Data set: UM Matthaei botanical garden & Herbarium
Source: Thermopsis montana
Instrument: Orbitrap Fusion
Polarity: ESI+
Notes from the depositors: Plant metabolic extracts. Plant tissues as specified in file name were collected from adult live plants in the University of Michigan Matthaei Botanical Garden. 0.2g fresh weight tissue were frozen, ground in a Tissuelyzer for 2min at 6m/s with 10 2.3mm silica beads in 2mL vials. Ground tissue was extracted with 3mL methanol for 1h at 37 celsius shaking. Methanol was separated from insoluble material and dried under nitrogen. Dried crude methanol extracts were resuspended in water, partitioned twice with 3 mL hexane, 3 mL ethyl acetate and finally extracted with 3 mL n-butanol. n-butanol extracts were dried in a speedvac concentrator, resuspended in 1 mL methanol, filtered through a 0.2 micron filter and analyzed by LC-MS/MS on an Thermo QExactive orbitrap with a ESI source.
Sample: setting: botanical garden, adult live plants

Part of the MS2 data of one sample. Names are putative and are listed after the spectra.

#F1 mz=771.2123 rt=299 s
145.0284  8 C9H5O2+
177.0546  100 C10H9O3+
271.0599  18 C15H11O5+
307.0600  4 C18H11O5+
325.0704  5 C18H13O6+
337.0704  15 C19H13O6+
355.0808  19 C19H15O7+
379.0810  16 C21H15O7+
391.0807  8 C22H15O7+
403.0808  11 C23H15O7+
409.0906  4 C22H17O8+
421.0915  39 C23H17O8+
439.1024  9 C23H19O9+
445.0913  5 C25H17O8+
457.1129  24 C23H21O10+
475.1232  7 C23H23O11+
481.1130  7 C25H21O10+
499.1236  3
505.1129  5 C27H21O10+
523.1234  17 C27H23O11+
541.1340  4 C27H25O12+
633.1602  6 C33H29O13+
#F2 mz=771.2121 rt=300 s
145.0285  7 C9H5O2+
177.0546  100 C10H9O3+
271.0599  38 C15H11O5+
307.0597  4
325.0697  5 C18H13O6+
337.0703  13 C19H13O6+
355.0812  18 C19H15O7+
379.0806  14 C21H15O7+
391.0810  7 C22H15O7+
403.0804  10 C23H15O7+
409.0914  3
421.0916  38 C23H17O8+
439.1024  8 C23H19O9+
445.0900  5 C25H17O8+
457.1127  23 C23H21O10+
475.1231  10 C23H23O11+
481.1128  6 C25H21O10+
505.1127  5 C27H21O10+
523.1234  19 C27H23O11+
541.1360  6 C27H25O12+
633.1596  5 C33H29O13+
#F3 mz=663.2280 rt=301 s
283.0599  19 C16H11O5+
339.1227  4 C20H19O5+
445.1129  100 C22H21O10+
501.1756  43 C26H29O10+
#F4 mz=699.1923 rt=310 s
105.0338  42 C7H5O+
307.0612  13 C18H11O5+
325.0697  18 C18H13O6+
337.0706  30 C19H13O6+
349.0699  10 C20H13O6+
355.0808  31 C19H15O7+
365.1029  8 C21H17O6+
373.0717  7 C22H13O6+
379.0808  56 C21H15O7+
391.0814  22 C22H15O7+
403.0813  36 C23H15O7+
421.0916  100 C23H17O8+
439.1021  13 C23H19O9+
445.0925  12 C25H17O8+
457.1134  30 C23H21O10+
463.1020  7 C25H19O9+
469.0922  6
475.1255  14 C23H23O11+
481.1138  15 C25H21O10+
499.1212  7
505.1141  16 C27H21O10+
523.1230  37 C27H23O11+
525.1171  8
541.1325  7 C27H25O12+
543.1279  18
561.1382  37 C30H25O11+
645.1613  9 C34H29O13+ (loss of 3 H2O)
663.1667  6
#F5 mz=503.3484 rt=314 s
137.0600  2 C8H9O2+
156.1382  2 C9H18NO+
189.1017  2 C11H13N2O+
191.1179  18 C11H15N2O+
203.1178  1 C12H15N2O+
271.0605  1 C15H11O5+
273.1963  4 C17H25N2O+
277.2153  2 C18H29O2+
287.2119  1
288.0541  9
299.2113  7 C19H27N2O+
301.0710  1
303.2065  24 C18H27N2O2+
311.1290  1
329.2242  1 C20H29N2O2+
345.2180  3 C20H29N2O3+
357.2143  2
371.2314  7 C22H31N2O3+
415.2543  2
467.3288  5 C29H43N2O3+ (loss of 2 H2O)
485.3373  29 C29H45N2O4+ (loss of H2O)
503.3479  100 precursor
#F6 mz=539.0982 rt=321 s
137.0233  49 C7H5O3+
357.0757  6 C22H13O5+
385.0702  14 C23H13O6+
389.0636  6
403.0809  100 C23H15O7+
429.0594  8 C24H13O8+
521.0876  4
539.0971  86 precursor
#F7 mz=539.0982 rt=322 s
137.0233  43 C7H5O3+
357.0751  6 C22H13O5+
385.0702  15 C23H13O6+
389.0650  6 C22H13O7+
403.0810  100 C23H15O7+
429.0602  7 C24H13O8+
539.0974  88 precursor
#F8 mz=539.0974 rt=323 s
137.0233  13 C7H5O3+
245.1645  1
271.0593  1
349.1167  2
357.0774  2 C22H13O5+
371.0548  1
385.0700  4 C23H13O6+
389.0663  3 C22H13O7+
403.0808  27 C23H15O7+
429.0609  2 C24H13O8+
459.0854  2 C29H15O6+ (loss of CH4O4)
475.0815  2 C29H15O7+ (loss of CH2O2 + H2O)
493.0919  1 C29H17O8+ (loss of CH2O2)
503.0759  10
521.0869  26 C30H17O9+ (loss of H2O)
539.0973  100 precursor
#F9 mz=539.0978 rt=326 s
137.0233  20 C7H5O3+
245.1647  17
271.0604  5 C15H11O5+
272.0633  3
349.1167  3
357.0761  7 C22H13O5+
385.0698  8 C23H13O6+
389.0657  6 C22H13O7+
403.0809  54 C23H15O7+
429.0589  7 C24H13O8+
503.0747  6
521.0864  16 C30H17O9+ (loss of H2O)
539.0970  100 precursor
#F10 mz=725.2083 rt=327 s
84.0817  3
131.0492  100 C9H7O+
269.0820  10 C16H13O4+
271.0595  12 C15H11O5+
293.1024  10 C15H17O6+
295.0601  4 C17H11O5+
337.0702  28 C19H13O6+
355.0823  4
361.0712  6 C21H13O6+
379.0810  7 C21H15O7+
391.0818  12 C22H15O7+
418.6651  4
421.0906  15 C23H17O8+
427.2952  5
439.1037  14 C23H19O9+
457.1130  34 C23H21O10+
485.1235  13 C28H21O8+
515.2585  5
587.1579  10 C32H27O11+
589.1783  5
605.1648  17 C32H29O12+
#F11 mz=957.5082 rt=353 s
85.0289  6 C4H5O2+
129.0544  4 C6H9O3+
141.0183  3
419.3300  5 C30H43O+
425.3415  4 C29H45O2+
437.3418  30 C30H45O2+
455.3515  100 C30H47O3+
473.3625  33 C30H49O4+
613.3778  4
631.3841  5 C36H55O9+
#F12 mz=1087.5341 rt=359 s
85.0289  22 C4H5O2+
95.0860  8 C7H11+
109.1016  11 C8H13+
129.0547  12 C6H9O3+
141.0183  11 C6H5O4+
149.1325  10 C11H17+
159.1168  10 C12H15+
163.1481  8 C12H19+
173.1325  9 C13H17+
175.1482  12 C13H19+
187.1481  11 C14H19+
189.1638  12 C14H21+
201.1635  12 C15H21+
203.1795  12 C15H23+
205.1590  12 C14H21O+
207.1741  10 C14H23O+
213.1638  8 C16H21+
219.1742  8 C15H23O+
231.1745  13 C16H23O+
379.2978  11
391.3371  12 C29H43+
401.3195  8 C30H41+
407.3308  29 C29H43O+
409.3457  17 C29H45O+
419.3304  69 C30H43O+
437.3412  100 C30H45O2+
455.3519  14 C30H47O3+
595.3619  9
#F13 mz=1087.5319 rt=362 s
85.0291  25 C4H5O2+
95.0858  8 C7H11+
109.1015  13 C8H13+
129.0546  12 C6H9O3+
141.0181  10 C6H5O4+
147.1171  8 C11H15+
149.1328  12 C11H17+
159.1167  11 C12H15+
161.1327  9 C12H17+
177.1636  8 C13H21+
187.1481  15 C14H19+
189.1639  17 C14H21+
199.1487  9 C15H19+
203.1791  8 C15H23+
205.1591  9 C14H21O+
207.1738  10 C14H23O+
213.1629  9 C16H21+
215.1791  10 C16H23+
217.1953  9 C16H25+
231.1745  11 C16H23O+
379.2981  8 C27H39O+
391.3354  10 C29H43+
401.3224  11 C30H41+
407.3298  30 C29H43O+
409.3457  12 C29H45O+
419.3301  70 C30H43O+
437.3412  100 C30H45O2+
455.3535  14 C30H47O3+
#F14 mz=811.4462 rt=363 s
85.0289  14 C4H5O2+
91.0394  12 C3H7O3+
95.0859  10 C7H11+
109.1015  15 C8H13+
127.0390  13 C6H7O3+
141.0182  44 C6H5O4+
145.0495  17 C6H9O4+
149.1326  13 C11H17+
159.0290  10 C6H7O5+
163.0600  26 C6H11O5+
163.1478  11 C12H19+
173.1325  11 C13H17+
175.1481  17 C13H19+
177.1638  10 C13H21+
187.1478  11 C14H19+
189.1639  14 C14H21+
201.1637  11 C15H21+
203.1793  13 C15H23+
205.1586  14 C14H21O+
213.1637  10 C16H21+
215.1793  9 C16H23+
231.1741  9 C16H23O+
379.2987  25 C27H39O+
391.3367  13 C29H43+
409.3464  25 C29H45O+
419.3304  64 C30H43O+
437.3413  100 C30H45O2+
455.3518  29 C30H47O3+
#F15 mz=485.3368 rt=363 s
191.1178  44 C11H15N2O+
343.2002  4 C20H27N2O3+
355.2376  16 C22H31N2O2+
369.2534  6 C23H33N2O2+
385.2483  34 C23H33N2O3+
449.3163  6 C29H41N2O2+ (loss of 2 H2O)
467.3268  100 C29H43N2O3+ (loss of H2O)
485.3371  9 precursor
#F16 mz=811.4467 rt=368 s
85.0288  11 C4H5O2+
91.0394  11 C3H7O3+
109.1014  13 C8H13+
127.0390  10 C6H7O3+
141.0181  26 C6H5O4+
145.0493  13 C6H9O4+
149.1325  10 C11H17+
159.0288  8 C6H7O5+
163.0600  18 C6H11O5+
173.1325  9 C13H17+
175.1483  9 C13H19+
177.1631  10 C13H21+
189.1635  14 C14H21+
191.1429  10 C13H19O+
201.1637  12 C15H21+
203.1427  11 C14H19O+
203.1793  16 C15H23+
205.1585  8 C14H21O+
213.1639  8 C16H21+
219.1738  11 C15H23O+
231.1742  23 C16H23O+
379.2985  11 C27H39O+
391.3348  10 C29H43+
407.3296  8 C29H43O+
409.3465  18 C29H45O+
419.3304  64 C30H43O+
437.3410  100 C30H45O2+
455.3497  11
#F17 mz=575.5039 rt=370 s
57.0707  30 C4H9+
67.0550  29 C5H7+
69.0706  11 C5H9+
71.0862  20 C5H11+
79.0552  5 C6H7+
81.0704  47 C6H9+
83.0862  20 C6H11+
85.1015  13 C6H13+
93.0701  7 C7H9+
95.0861  47 C7H11+
97.1015  12 C7H13+
109.1016  20 C8H13+
119.0855  4 C9H11+
123.1171  21 C9H15+
133.1013  5 C10H13+
135.1169  6 C10H15+
137.1321  7 C10H17+
147.1168  5 C11H15+
161.1322  6 C12H17+
191.1174  5
239.2366  10 C16H31O+
263.2364  9 C18H31O+
336.2249  6
400.3039  5
442.7508  5
575.5028  100 precursor
#F18 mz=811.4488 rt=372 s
85.0288  14 C4H5O2+
91.0393  13 C3H7O3+
95.0858  11 C7H11+
97.0287  9 C5H5O2+
109.1012  13 C8H13+
127.0389  11 C6H7O3+
141.0182  42 C6H5O4+
145.0495  16 C6H9O4+
149.1329  12 C11H17+
159.0287  10 C6H7O5+
163.0600  25 C6H11O5+
173.1320  14 C13H17+
175.1479  18 C13H19+
177.1634  12 C13H21+
187.1477  13 C14H19+
189.1637  14 C14H21+
201.1638  11 C15H21+
203.1784  14
205.1587  18 C14H21O+
215.1794  12 C16H23+
231.1744  9 C16H23O+
257.1902  11 C18H25O+
379.2986  20 C27H39O+
391.3350  14 C29H43+
409.3468  23 C29H45O+
419.3308  71 C30H43O+
437.3409  100 C30H45O2+
455.3510  29 C30H47O3+
#F19 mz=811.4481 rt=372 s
85.0290  16 C4H5O2+
91.0394  11 C3H7O3+
95.0859  11 C7H11+
109.1015  15 C8H13+
127.0391  13 C6H7O3+
141.0181  44 C6H5O4+
145.0494  17 C6H9O4+
149.1328  13 C11H17+
159.0285  10 C6H7O5+
163.0600  31 C6H11O5+
163.1481  11 C12H19+
173.1325  12 C13H17+
175.1481  18 C13H19+
177.1633  10 C13H21+
187.1479  14 C14H19+
189.1636  16 C14H21+
201.1638  10 C15H21+
203.1793  16 C15H23+
205.1586  16 C14H21O+
215.1791  11 C16H23+
231.1736  11 C16H23O+
379.2986  25 C27H39O+
391.3346  15 C29H43+
401.3201  10 C30H41+
409.3463  27 C29H45O+
419.3304  66 C30H43O+
437.3410  100 C30H45O2+
455.3512  30 C30H47O3+
#F20 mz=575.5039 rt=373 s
55.0549  3 C4H7+
57.0706  25 C4H9+
67.0549  23 C5H7+
69.0706  12 C5H9+
71.0862  20 C5H11+
81.0704  30 C6H9+
83.0860  12 C6H11+
85.1015  16 C6H13+
91.0547  5 C7H7+
93.0702  8 C7H9+
95.0859  37 C7H11+
97.1016  8 C7H13+
107.0854  6 C8H11+
109.1012  22 C8H13+
111.1167  4 C8H15+
121.1012  5 C9H13+
123.1167  16 C9H15+
133.1012  6 C10H13+
135.1164  4 C10H15+
137.1327  5 C10H17+
147.1170  5 C11H15+
191.1177  5
239.2363  10 C16H31O+
263.2376  4 C18H31O+
491.2110  5
538.3474  3
543.5233  4
575.5032  100 precursor

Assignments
F1 (771.2123): The ion is C37H39O18+.
F2 (771.2121): The ion is C37H39O18+.
F3 (663.2280): Likely formula C32H38O15 ([M+H]+, ion C32H39O15+).
F4 (699.1923): Likely formula C34H34O16 ([M+H]+, ion C34H35O16+).
F5 (503.3484): The ion is C29H47N2O5+. Likely class: Lupin alkaloids.
F6 (539.0982): Likely formula C30H18O10 ([M+H]+, ion C30H19O10+).
Chance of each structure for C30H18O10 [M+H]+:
  O=C1C(=C(C(=C2Oc3cc(O)ccc3C2=O)c2ccc(O)c(O)c2)c2ccc(O)c(O)c2)Oc2cc(O)ccc21 (0.12)
  none of these (0.88)
F7 (539.0982): Likely formula C30H18O10 ([M+H]+, ion C30H19O10+).
Chance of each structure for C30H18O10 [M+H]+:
  O=C1C(=C(C(=C2Oc3cc(O)ccc3C2=O)c2ccc(O)c(O)c2)c2ccc(O)c(O)c2)Oc2cc(O)ccc21 (0.12)
  none of these (0.88)
F8 (539.0974): Likely formula C30H18O10 ([M+H]+, ion C30H19O10+).
Chance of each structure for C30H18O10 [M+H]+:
  O=C1C(=C(C(=C2Oc3cc(O)ccc3C2=O)c2ccc(O)c(O)c2)c2ccc(O)c(O)c2)Oc2cc(O)ccc21 (0.12)
  none of these (0.88)
F9 (539.0978): Likely formula C30H18O10 ([M+H]+, ion C30H19O10+).
Chance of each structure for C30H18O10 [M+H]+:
  O=C1C(=C(C(=C2Oc3cc(O)ccc3C2=O)c2ccc(O)c(O)c2)c2ccc(O)c(O)c2)Oc2cc(O)ccc21 (0.12)
  none of these (0.88)
F10 (725.2083): Likely formula C36H36O16 ([M+H]+, ion C36H37O16+). Likely class: Flavonoids.
Chance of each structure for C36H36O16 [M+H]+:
  O=C(C=Cc1ccccc1)OC1C(c2c(O)c(C3OC(CO)C(O)C(O)C3O)c(O)c3c(=O)cc(-c4ccc(O)cc4)oc23)OC(CO)C(O)C1O (in silico) (0.09)
  O=C(C=Cc1ccccc1)OC1C(c2c(O)c(C3OC(CO)C(O)C(O)C3O)c3oc(-c4ccc(O)cc4)cc(=O)c3c2O)OC(CO)C(O)C1O (in silico) (0.05)
  none of these (0.86)
F11 (957.5082): Likely formula C48H76O19 ([M+H]+, ion C48H77O19+).
Chance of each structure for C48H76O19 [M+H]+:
  CC1OC(OC2C(OC3C(OC4CCC5(C)C(CCC6(C)C5CC=C5C7CC(C)(C)CC(O)C7(C)CC(=O)C56C)C4(C)CO)OC(C(=O)O)C(O)C3O)OC(CO)C(O)C2O)C(O)C(O)C1O (0.07)
  CC1OC(OC2C(OC3C(OC4CCC5(C)C(CCC6(C)C5C(=O)C=C5C7CC(C)(C)CC(O)C7(C)CCC56C)C4(C)CO)OC(C(=O)O)C(O)C3O)OC(CO)C(O)C2O)C(O)C(O)C1O (0.04)
  none of these (0.89)
F12 (1087.5341): The ion is C53H83O23+.
F13 (1087.5319): The ion is C53H83O23+.
F14 (811.4462): Likely formula C42H66O15 ([M+H]+, ion C42H67O15+).
Chance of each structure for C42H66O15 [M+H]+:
  Azukisaponin III, CC1(C(=O)O)CCC2(C)CCC3(C)C(=CCC4C5(C)CCC(OC6OC(C(=O)O)C(O)C(O)C6OC6OC(CO)C(O)C(O)C6O)C(C)(CO)C5CCC43C)C2C1 (0.12)
  none of these (0.88)
F15 (485.3368): Likely formula C29H44N2O4 ([M+H]+, ion C29H45N2O4+).
F16 (811.4467): Likely formula C42H66O15 ([M+H]+, ion C42H67O15+).
Chance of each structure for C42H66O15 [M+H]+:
  Azukisaponin III, CC1(C(=O)O)CCC2(C)CCC3(C)C(=CCC4C5(C)CCC(OC6OC(C(=O)O)C(O)C(O)C6OC6OC(CO)C(O)C(O)C6O)C(C)(CO)C5CCC43C)C2C1 (0.12)
  none of these (0.88)
F17 (575.5039): Likely formula C37H68O5 ([M+H-H2O]+, ion C37H67O4+). Likely class: Glycerolipids.
F18 (811.4488): Likely formula C42H66O15 ([M+H]+, ion C42H67O15+).
Chance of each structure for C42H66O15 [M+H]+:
  Azukisaponin III, CC1(C(=O)O)CCC2(C)CCC3(C)C(=CCC4C5(C)CCC(OC6OC(C(=O)O)C(O)C(O)C6OC6OC(CO)C(O)C(O)C6O)C(C)(CO)C5CCC43C)C2C1 (0.12)
  none of these (0.88)
F19 (811.4481): Likely formula C42H66O15 ([M+H]+, ion C42H67O15+).
Chance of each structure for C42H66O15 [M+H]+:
  Azukisaponin III, CC1(C(=O)O)CCC2(C)CCC3(C)C(=CCC4C5(C)CCC(OC6OC(C(=O)O)C(O)C(O)C6OC6OC(CO)C(O)C(O)C6O)C(C)(CO)C5CCC43C)C2C1 (0.12)
  none of these (0.88)
F20 (575.5039): Likely formula C37H68O5 ([M+H-H2O]+, ion C37H67O4+).
